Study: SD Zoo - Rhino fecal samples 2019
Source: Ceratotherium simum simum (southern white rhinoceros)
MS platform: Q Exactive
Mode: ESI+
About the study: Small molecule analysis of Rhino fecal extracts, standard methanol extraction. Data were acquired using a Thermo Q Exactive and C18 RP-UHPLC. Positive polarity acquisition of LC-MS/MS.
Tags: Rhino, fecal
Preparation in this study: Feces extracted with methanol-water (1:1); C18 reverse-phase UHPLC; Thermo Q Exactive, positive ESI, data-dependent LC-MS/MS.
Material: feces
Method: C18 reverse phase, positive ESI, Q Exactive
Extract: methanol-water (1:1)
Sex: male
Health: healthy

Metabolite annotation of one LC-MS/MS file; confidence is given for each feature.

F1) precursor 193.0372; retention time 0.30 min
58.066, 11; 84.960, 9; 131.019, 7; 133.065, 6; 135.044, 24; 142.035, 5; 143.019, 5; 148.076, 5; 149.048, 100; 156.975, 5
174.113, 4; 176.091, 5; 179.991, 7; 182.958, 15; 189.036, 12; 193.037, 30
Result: Likely formula C7H10N2O2 ([M+K]+, ion C7H10KN2O2+). This ion alone may not settle the call. Confidence 0.92.
Annotated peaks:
- 193.037 C7H10KN2O2+ (precursor)
- 149.048 C6H10KN2+ (loss of CO2)
- 58.066 C3H8N+

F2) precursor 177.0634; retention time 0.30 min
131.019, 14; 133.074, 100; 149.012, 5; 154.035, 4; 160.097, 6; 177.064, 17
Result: Likely formula C7H10N2O2 ([M+Na]+, ion C7H10N2NaO2+). This ion alone may not settle the call. Confidence 0.92.
Annotated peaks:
- 177.064 C7H10N2NaO2+ (precursor)
- 133.074 C6H10N2Na+ (loss of CO2)

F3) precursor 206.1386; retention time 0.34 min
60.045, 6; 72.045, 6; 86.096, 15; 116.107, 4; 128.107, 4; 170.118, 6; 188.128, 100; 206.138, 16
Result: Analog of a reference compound (CCCCNC(C=O)C(O)C(O)C(O)CO); mass difference -30.0106, -CH2O. That gives C9H19NO4 ([M+H]+). The formula is firmer than the structure.
Annotated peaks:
- 206.138 C9H20NO4+ (precursor)
- 188.128 C9H18NO3+ (loss of H2O)
- 170.118 C9H16NO2+ (loss of 2 H2O)
- 128.107 C7H14NO+ (loss of C2H6O3)
- 116.107 C6H14NO+ (loss of C3H6O3)
- 86.096 C5H12N+
- 72.045 C3H6NO+

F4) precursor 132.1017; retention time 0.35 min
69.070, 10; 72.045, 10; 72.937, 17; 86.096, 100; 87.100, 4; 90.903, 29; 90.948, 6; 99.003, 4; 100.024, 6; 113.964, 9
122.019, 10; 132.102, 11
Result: Ion formula C6H14NO2+; adduct and structure open. Class: Carboxylic acids and derivatives. Confidence 1.00.
Annotated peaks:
- 132.102 C6H14NO2+ (precursor)
- 86.096 C5H12N+ (loss of CH2O2)
- 72.045 C3H6NO+ (loss of C3H8O)
- 69.070 C5H9+ (loss of CH5NO2)

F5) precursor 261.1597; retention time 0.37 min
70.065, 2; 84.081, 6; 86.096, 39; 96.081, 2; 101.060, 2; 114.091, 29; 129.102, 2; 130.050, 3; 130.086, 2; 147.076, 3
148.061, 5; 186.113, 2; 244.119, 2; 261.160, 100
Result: Ion formula C15H21N2O2+; adduct and structure open. Confidence 0.99.
Annotated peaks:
- 261.160 C15H21N2O2+ (precursor)
- 130.086 C6H12NO2+
- 129.102 C6H13N2O+
- 114.091 C6H12NO+
- 101.060 C5H9O2+
- 96.081 C6H10N+
- 86.096 C5H12N+
- 84.081 C5H10N+
- 70.065 C4H8N+

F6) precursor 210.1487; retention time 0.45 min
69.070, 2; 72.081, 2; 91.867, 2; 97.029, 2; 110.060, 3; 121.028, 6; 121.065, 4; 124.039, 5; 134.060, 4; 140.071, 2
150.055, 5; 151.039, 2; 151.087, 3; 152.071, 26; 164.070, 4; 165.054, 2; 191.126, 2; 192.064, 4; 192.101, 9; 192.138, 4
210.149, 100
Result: Ion formula C12H20NO2+; adduct and structure open. Confidence 0.99.
Annotated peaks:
- 210.149 C12H20NO2+ (precursor)
- 192.138 C12H18NO+ (loss of H2O)
- 152.071 C8H10NO2+ (loss of C4H10)
- 140.071 C7H10NO2+ (loss of C5H10)
- 124.039 C6H6NO2+ (loss of C6H14)
- 121.065 C8H9O+ (loss of C4H11NO)
- 110.060 C6H8NO+
- 97.029 C5H5O2+
- 72.081 C4H10N+
- 69.070 C5H9+

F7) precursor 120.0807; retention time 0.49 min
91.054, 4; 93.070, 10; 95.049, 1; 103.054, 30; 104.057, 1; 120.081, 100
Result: Ion formula C8H10N+; adduct and structure open. Confidence 1.00.
Annotated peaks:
- 120.081 C8H10N+ (precursor)
- 103.054 C8H7+ (loss of NH3)
- 93.070 C7H9+ (loss of HCN)
- 91.054 C7H7+ (loss of CH3N)

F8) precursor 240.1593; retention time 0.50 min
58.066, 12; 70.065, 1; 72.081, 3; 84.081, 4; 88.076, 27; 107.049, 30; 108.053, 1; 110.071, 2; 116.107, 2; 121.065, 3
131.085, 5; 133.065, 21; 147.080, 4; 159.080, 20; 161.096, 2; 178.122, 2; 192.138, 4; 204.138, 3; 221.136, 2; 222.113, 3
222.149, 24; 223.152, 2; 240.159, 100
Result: Likely formula C13H21NO3 ([M+H]+, ion C13H22NO3+). Confidence 0.99.
Annotated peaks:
- 240.159 C13H22NO3+ (precursor)
- 222.149 C13H20NO2+ (loss of H2O)
- 204.138 C13H18NO+ (loss of 2 H2O)
- 192.138 C12H18NO+ (loss of CH4O2)
- 178.122 C11H16NO+ (loss of C2H6O2)
- 161.096 C11H13O+ (loss of C2H9NO2)
- 159.080 C11H11O+ (loss of C2H11NO2)
- 147.080 C10H11O+ (loss of C3H11NO2)
- 131.085 C10H11+
- 121.065 C8H9O+
- 116.107 C6H14NO+
- 107.049 C7H7O+
- 88.076 C4H10NO+
- 84.081 C5H10N+
- 72.081 C4H10N+
- 70.065 C4H8N+
- 58.066 C3H8N+

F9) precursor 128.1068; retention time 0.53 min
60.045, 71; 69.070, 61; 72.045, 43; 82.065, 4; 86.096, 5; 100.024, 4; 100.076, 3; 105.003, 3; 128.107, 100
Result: Ion formula C7H14NO+; adduct and structure open. Confidence 1.00.
Annotated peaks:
- 128.107 C7H14NO+ (precursor)
- 100.076 C5H10NO+ (loss of C2H4)
- 86.096 C5H12N+ (loss of C2H2O)
- 82.065 C5H8N+ (loss of C2H6O)
- 72.045 C3H6NO+ (loss of C4H8)
- 69.070 C5H9+ (loss of C2H5NO)
- 60.045 C2H6NO+ (loss of C5H8)

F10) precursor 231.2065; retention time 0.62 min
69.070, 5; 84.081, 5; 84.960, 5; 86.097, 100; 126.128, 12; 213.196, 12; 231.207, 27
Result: Ion formula C12H27N2O2+; adduct and structure open. Confidence 0.99.
Annotated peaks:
- 231.207 C12H27N2O2+ (precursor)
- 213.196 C12H25N2O+ (loss of H2O)
- 126.128 C8H16N+
- 86.097 C5H12N+
- 84.081 C5H10N+
- 69.070 C5H9+

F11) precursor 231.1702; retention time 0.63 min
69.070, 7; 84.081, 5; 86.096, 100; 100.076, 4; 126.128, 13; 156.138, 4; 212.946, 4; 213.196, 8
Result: Likely formula C11H22N2O3 ([M+H]+, ion C11H23N2O3+). Class: Carboxylic acids and derivatives. Confidence 0.94.
Annotated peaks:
- 156.138 C9H18NO+ (loss of C2H5NO2)
- 126.128 C8H16N+
- 100.076 C5H10NO+
- 86.096 C5H12N+
- 84.081 C5H10N+
- 69.070 C5H9+

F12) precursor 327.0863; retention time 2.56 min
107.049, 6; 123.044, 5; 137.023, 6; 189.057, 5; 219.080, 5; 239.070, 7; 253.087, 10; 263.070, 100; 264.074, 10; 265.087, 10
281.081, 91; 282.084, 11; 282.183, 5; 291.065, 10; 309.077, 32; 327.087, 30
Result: Likely formula C18H14O6 ([M+H]+, ion C18H15O6+). Confidence 0.73.
Annotated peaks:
- 327.087 C18H15O6+ (precursor)
- 309.077 C18H13O5+ (loss of H2O)
- 291.065 C18H11O4+ (loss of 2 H2O)
- 281.081 C17H13O4+ (loss of CH2O2)
- 265.087 C17H13O3+ (loss of CH2O3)
- 263.070 C17H11O3+ (loss of CH2O2 + H2O)
- 253.087 C16H13O3+ (loss of C2H2O3)
- 239.070 C15H11O3+ (loss of C3H4O3)
- 219.080 C16H11O+
- 137.023 C7H5O3+
- 123.044 C7H7O2+
- 107.049 C7H7O+

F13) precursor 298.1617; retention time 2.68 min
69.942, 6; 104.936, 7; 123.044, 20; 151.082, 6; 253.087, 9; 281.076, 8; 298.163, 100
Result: No confident match or formula.

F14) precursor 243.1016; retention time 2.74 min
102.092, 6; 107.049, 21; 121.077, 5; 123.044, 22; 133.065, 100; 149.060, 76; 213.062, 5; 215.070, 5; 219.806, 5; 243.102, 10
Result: Ion formula C15H15O3+; adduct and structure open. Class: Isoflavonoids. Confidence 1.00.
Annotated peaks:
- 243.102 C15H15O3+ (precursor)
- 215.070 C13H11O3+ (loss of C2H4)
- 149.060 C9H9O2+ (loss of C6H6O)
- 133.065 C9H9O+
- 123.044 C7H7O2+
- 107.049 C7H7O+

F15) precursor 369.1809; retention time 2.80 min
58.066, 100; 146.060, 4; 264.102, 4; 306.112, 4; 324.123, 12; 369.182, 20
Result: Likely formula C21H24N2O4 ([M+H]+, ion C21H25N2O4+). Confidence 0.72.
Annotated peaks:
- 369.182 C21H25N2O4+ (precursor)
- 324.123 C19H18NO4+ (loss of C2H7N)
- 306.112 C19H16NO3+ (loss of C2H9NO)
- 264.102 C17H14NO2+
- 146.060 C9H8NO+
- 58.066 C3H8N+

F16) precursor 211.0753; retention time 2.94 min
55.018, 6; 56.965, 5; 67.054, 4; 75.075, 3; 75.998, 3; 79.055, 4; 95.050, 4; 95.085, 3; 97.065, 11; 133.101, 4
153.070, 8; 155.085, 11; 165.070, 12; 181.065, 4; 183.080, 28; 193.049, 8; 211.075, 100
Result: Ion formula C14H11O2+; adduct and structure open. Confidence 1.00.
Annotated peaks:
- 211.075 C14H11O2+ (precursor)
- 183.080 C13H11O+ (loss of CO)
- 181.065 C13H9O+ (loss of CH2O)
- 165.070 C13H9+ (loss of CH2O2)
- 155.085 C12H11+ (loss of C2O2)
- 153.070 C12H9+ (loss of C2H2O2)
- 95.050 C6H7O+
- 79.055 C6H7+
- 55.018 C3H3O+

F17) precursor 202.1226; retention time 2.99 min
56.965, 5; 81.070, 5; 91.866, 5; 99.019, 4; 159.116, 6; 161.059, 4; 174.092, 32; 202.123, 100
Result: Ion formula C13H16NO+; adduct and structure open. Confidence 0.93.
Ranked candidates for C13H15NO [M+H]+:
- 6-ethoxy-2,4-dimethylquinoline, CCOc1ccc2nc(C)cc(C)c2c1, p=17%
- 3-ethoxy-1,8-dimethylisoquinoline, CCOc1cc2cccc(C)c2c(C)n1, p=8%
- 2-ethoxy-4,8-dimethylquinoline, CCOc1cc(C)c2cccc(C)c2n1, p=5%
- not listed, p=70%
Annotated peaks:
- 202.123 C13H16NO+ (precursor)
- 174.092 C11H12NO+ (loss of C2H4)
- 159.116 C12H15+ (loss of HNCO)
- 81.070 C6H9+

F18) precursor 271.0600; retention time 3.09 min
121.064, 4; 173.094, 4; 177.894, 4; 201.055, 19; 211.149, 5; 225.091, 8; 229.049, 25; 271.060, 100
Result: Ion formula C15H11O5+; adduct and structure open. Confidence 1.00.
Annotated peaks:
- 271.060 C15H11O5+ (precursor)
- 229.049 C13H9O4+ (loss of C2H2O)
- 201.055 C12H9O3+ (loss of C3H2O2)
